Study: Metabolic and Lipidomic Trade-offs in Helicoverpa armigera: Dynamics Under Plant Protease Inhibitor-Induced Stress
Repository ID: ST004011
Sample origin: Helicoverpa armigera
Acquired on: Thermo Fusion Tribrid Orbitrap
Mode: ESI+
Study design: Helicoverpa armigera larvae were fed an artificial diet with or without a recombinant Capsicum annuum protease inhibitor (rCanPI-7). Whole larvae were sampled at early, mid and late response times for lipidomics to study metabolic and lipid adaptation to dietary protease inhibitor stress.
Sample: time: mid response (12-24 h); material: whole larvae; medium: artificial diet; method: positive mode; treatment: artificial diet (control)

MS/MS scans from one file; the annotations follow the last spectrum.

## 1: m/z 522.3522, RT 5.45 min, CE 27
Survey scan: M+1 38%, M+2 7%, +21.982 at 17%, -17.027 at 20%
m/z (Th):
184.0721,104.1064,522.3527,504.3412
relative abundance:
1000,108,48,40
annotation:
C5H15NO4P+,C5H14NO+,C26H53NO7P+ (precursor),C26H51NO6P+ (H2O lost)
## 2: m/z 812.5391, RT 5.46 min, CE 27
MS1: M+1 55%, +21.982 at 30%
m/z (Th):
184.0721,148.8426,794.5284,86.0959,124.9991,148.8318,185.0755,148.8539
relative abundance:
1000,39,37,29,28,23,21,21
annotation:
C5H15NO4P+,-,-,-,-,-,-,-
## 3: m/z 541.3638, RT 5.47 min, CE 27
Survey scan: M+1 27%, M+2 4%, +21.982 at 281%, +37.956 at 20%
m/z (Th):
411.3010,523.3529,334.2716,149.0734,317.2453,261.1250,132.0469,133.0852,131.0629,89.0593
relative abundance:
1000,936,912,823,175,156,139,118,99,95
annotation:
-,C29H51N2O4S+ (H2O lost),C21H36NO2+,C5H13N2OS+,C21H33O2+,-,C5H10NOS+,-,C5H11N2S+,-
## 4: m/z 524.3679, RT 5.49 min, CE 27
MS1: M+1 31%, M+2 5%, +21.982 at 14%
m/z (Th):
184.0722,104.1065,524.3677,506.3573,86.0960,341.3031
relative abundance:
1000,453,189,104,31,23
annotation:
C5H15NO4P+,C5H14NO+,C26H55NO7P+ (precursor),C26H53NO6P+ (H2O lost),-,-
## 5: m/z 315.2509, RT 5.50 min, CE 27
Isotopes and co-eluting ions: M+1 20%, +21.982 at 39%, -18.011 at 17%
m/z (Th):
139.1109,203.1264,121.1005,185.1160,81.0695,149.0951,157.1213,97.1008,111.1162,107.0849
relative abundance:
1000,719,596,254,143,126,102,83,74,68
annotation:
C9H15O+ (C9H20O3 lost),C10H19O4+ (C8H16 lost),C9H13+ (C9H22O4 lost),C10H17O3+ (C8H18O lost),C6H9+,C10H13O+ (C8H22O3 lost),C9H17O2+ from *CCCCC(=O)OCCCC,C7H13+,C8H15+,C8H11+
## 6: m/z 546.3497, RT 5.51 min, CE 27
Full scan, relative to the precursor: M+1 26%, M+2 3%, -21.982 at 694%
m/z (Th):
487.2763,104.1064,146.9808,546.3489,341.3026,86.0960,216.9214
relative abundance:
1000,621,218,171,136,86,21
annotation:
C23H45NaO7P+ (C3H9N lost),C5H14NO+,C2H5NaO4P+,C26H54NNaO7P+ (precursor),C21H41O3+,C5H12N+,-
## 7: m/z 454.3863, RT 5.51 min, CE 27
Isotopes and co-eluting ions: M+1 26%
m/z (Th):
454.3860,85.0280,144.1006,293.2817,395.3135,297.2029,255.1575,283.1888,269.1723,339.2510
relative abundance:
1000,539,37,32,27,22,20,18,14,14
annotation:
C27H52NO4+ (precursor),C4H5O2+,C7H14NO2+,C20H37O+ (C7H15NO3 lost),C24H43O4+ (C3H9N lost),C17H29O4+ (C10H23N lost),-,-,-,-
## 8: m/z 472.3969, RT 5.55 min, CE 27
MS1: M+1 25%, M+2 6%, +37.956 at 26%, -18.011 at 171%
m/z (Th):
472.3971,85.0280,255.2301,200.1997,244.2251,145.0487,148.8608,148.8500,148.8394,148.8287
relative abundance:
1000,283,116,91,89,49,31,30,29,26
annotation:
C27H54NO5+ (precursor),C4H5O2+,C16H31O2+,C12H26NO+,C14H30NO2+,C6H9O4+,-,-,-,-
## 9: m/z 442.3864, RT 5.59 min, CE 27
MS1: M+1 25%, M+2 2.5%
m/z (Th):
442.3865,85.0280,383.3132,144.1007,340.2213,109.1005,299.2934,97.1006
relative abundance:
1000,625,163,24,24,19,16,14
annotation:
C26H52NO4+ (precursor),C4H5O2+,C23H43O4+ (C3H9N lost),-,-,-,-,-
## 10: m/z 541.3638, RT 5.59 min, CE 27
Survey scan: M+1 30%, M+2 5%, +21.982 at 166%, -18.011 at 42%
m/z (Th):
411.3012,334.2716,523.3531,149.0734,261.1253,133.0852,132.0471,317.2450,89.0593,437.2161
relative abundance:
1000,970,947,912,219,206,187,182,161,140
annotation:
-,C21H36NO2+,C29H51N2O4S+ (H2O lost),C5H13N2OS+,-,-,C5H10NOS+,C21H33O2+,-,-
## 11: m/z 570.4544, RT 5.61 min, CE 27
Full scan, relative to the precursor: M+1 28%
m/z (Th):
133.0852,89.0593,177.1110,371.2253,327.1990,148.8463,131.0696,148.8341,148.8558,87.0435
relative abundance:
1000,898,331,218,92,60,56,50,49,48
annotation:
C6H13O3+,C4H9O2+,C8H17O4+,C16H35O9+ (C13H29N lost),C14H31O8+,-,C6H11O3+,-,-,C4H7O2+
## 12: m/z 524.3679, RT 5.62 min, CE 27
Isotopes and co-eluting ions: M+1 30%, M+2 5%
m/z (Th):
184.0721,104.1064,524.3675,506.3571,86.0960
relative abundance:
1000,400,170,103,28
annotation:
C5H15NO4P+,C5H14NO+,C26H55NO7P+ (precursor),C26H53NO6P+ (H2O lost),-
## 13: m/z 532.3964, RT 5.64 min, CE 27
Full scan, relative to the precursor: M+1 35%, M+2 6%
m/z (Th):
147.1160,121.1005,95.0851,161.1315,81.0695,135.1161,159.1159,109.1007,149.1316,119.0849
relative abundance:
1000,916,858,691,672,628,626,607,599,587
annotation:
C11H15+,C9H13+,C7H11+,C12H17+,C6H9+,C10H15+,C12H15+,C8H13+,C11H17+,C9H11+
## 14: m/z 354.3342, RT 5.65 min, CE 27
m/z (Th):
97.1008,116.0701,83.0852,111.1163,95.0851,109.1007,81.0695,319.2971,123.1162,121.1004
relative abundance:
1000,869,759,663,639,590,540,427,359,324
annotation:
C7H13+,C5H10NO2+,C6H11+,C8H15+,C7H11+,C8H13+,C6H9+,C22H39O+ (H2O + NH3 lost),C9H15+,C9H13+
## 15: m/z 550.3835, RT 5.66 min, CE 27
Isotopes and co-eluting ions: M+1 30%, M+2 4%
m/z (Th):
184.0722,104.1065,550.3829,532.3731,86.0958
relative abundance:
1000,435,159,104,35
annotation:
C5H15NO4P+,C5H14NO+,C28H57NO7P+ (precursor),C28H55NO6P+ (H2O lost),-
## 16: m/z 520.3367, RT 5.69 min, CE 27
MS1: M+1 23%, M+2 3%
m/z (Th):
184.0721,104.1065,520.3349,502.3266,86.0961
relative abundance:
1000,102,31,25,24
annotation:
C5H15NO4P+,C5H14NO+,C26H51NO7P+ (precursor),-,-
## 17: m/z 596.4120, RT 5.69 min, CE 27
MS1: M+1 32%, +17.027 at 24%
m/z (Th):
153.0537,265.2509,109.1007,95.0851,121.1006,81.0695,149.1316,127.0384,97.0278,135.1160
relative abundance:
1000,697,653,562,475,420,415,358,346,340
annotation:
C8H9O3+,C18H33O+,C8H13+,C7H11+,C9H13+,C6H9+,C11H17+,C6H7O3+,C5H5O2+,C10H15+
## 18: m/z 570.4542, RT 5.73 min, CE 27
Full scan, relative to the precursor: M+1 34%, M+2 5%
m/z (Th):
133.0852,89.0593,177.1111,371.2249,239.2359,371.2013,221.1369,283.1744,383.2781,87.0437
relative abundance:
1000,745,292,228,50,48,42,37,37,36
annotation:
C6H13O3+,C4H9O2+,C8H17O4+,C16H35O9+ (C13H29N lost),C16H31O+,-,C10H21O5+,-,-,-
## 19: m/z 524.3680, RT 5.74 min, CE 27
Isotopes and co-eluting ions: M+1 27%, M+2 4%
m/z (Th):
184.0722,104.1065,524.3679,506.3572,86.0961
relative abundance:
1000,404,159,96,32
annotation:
C5H15NO4P+,C5H14NO+,C26H55NO7P+ (precursor),C26H53NO6P+ (H2O lost),-
## 20: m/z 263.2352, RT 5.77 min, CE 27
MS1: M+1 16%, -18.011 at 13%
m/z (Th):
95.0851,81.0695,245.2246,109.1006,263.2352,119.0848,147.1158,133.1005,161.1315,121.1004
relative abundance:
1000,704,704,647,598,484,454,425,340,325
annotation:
C7H11+ (C11H20O lost),C6H9+ (C12H22O lost),C18H29+ (H2O lost),C8H13+ (C10H18O lost),C18H31O+ (precursor),C9H11+ (C9H20O lost),C11H15+ (C7H16O lost),C10H13+ (C8H18O lost),C12H17+ (C6H14O lost),C9H13+ (C9H18O lost)

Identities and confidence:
1 (522.3522): The ion is C26H53NO7P+. Likely class: Glycerophospholipids.
2 (812.5391): The ion is C44H79NO10P+. Likely class: Glycerophospholipids.
3 (541.3638): Ion C29H53N2O5S+, likely [M+H]+ of C29H52N2O5S; structure open. Likely class: Fatty Acyls.
Chance of each structure for C29H52N2O5S [M+H]+: CCCCCC=CCC=CCCCCCCCC(=O)SCCNC(=O)CCNC(=O)C(O)C(C)(C)CO (in silico) 20% | not listed 80%
4 (524.3679): [M+H]+ of LPC 18:0, C26H54NO7P (rule-based lipid annotation). Branching and the place of the chain on the backbone are not determined.
5 (315.2509): Putatively Dibutyl sebacate (C18H34O4, [M+H]+): CCCCOC(=O)CCCCCCCCC(=O)OCCCC Stereochemistry is not determined. Class: Lipids and lipid-like molecules / Fatty Acyls.
6 (546.3497): The ion is C26H54NNaO7P+. Likely class: Glycerophospholipids.
7 (454.3863): The ion is C27H52NO4+. Likely class: Fatty Acyls.
8 (472.3969): Level 3: CAR 20:0;O | C27H53NO5 | [M+H]+. The places of the oxygens and of any double bond are not determined.
9 (442.3864): [M+H]+ of CAR 19:0, C26H51NO4 (rule-based lipid annotation).
10 (541.3638): Ion C29H53N2O5S+, likely [M+H]+ of C29H52N2O5S; structure open. Likely class: Fatty Acyls.
Chance of each structure for C29H52N2O5S [M+H]+: CCCCCC=CCC=CCCCCCCCC(=O)SCCNC(=O)CCNC(=O)C(O)C(C)(C)CO (in silico) 20% | not listed 80%
11 (570.4544): Ion C29H64NO9+, likely [M+NH4]+ of C29H60O9; structure open. Likely class: Organooxygen compounds.
Chance of each structure for C29H60O9 [M+NH4]+: CCCCCCCCCCCC(C)OCCOCCOCCOCCOCCOCCOCCOCCO 26% | CCCCCCCCCCCCCOCCOCCOCCOCCOCCOCCOCCOCCO 14% | CCCCCCCCCCC(CC)OCCOCCOCCOCCOCCOCCOCCOCCO (in silico) 4% | CCCCCCC(CCCCCC)OCCOCCOCCOCCOCCOCCOCCOCCO (in silico) 3% | not listed 53%
12 (524.3679): Lipid LPC 18:0 (C26H54NO7P, [M+H]+), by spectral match. Branching and the place of the chain on the backbone are not determined. (lysophosphatidylcholine)
13 (532.3964): Ion C32H54NO5+, likely [M+NH4]+ of C32H50O5; structure open.
14 (354.3342): The ion is C22H44NO2+.
15 (550.3835): lysophosphatidylcholine; LPC 20:1; C28H56NO7P; [M+H]+.
16 (520.3367): Fragments are those of a lysophosphatidylcholine. Mass fits LPC 18:2, C26H50NO7P, as [M+H]+.
17 (596.4120): Ion C33H58NO8+, likely [M+NH4]+ of C33H54O8; structure open.
18 (570.4542): Ion C29H64NO9+, likely [M+NH4]+ of C29H60O9; structure open. Likely class: Organooxygen compounds.
Chance of each structure for C29H60O9 [M+NH4]+: CCCCCCCCCCCC(C)OCCOCCOCCOCCOCCOCCOCCOCCO 26% | CCCCCCCCCCCCCOCCOCCOCCOCCOCCOCCOCCOCCO 14% | CCCCCCCCCCC(CC)OCCOCCOCCOCCOCCOCCOCCOCCO (in silico) 4% | CCCCCCC(CCCCCC)OCCOCCOCCOCCOCCOCCOCCOCCO (in silico) 3% | not listed 53%
19 (524.3680): [M+H]+ of LPC 18:0, C26H54NO7P (rule-based lipid annotation).
20 (263.2352): The ion is C18H31O+. Likely class: Fatty Acyls.
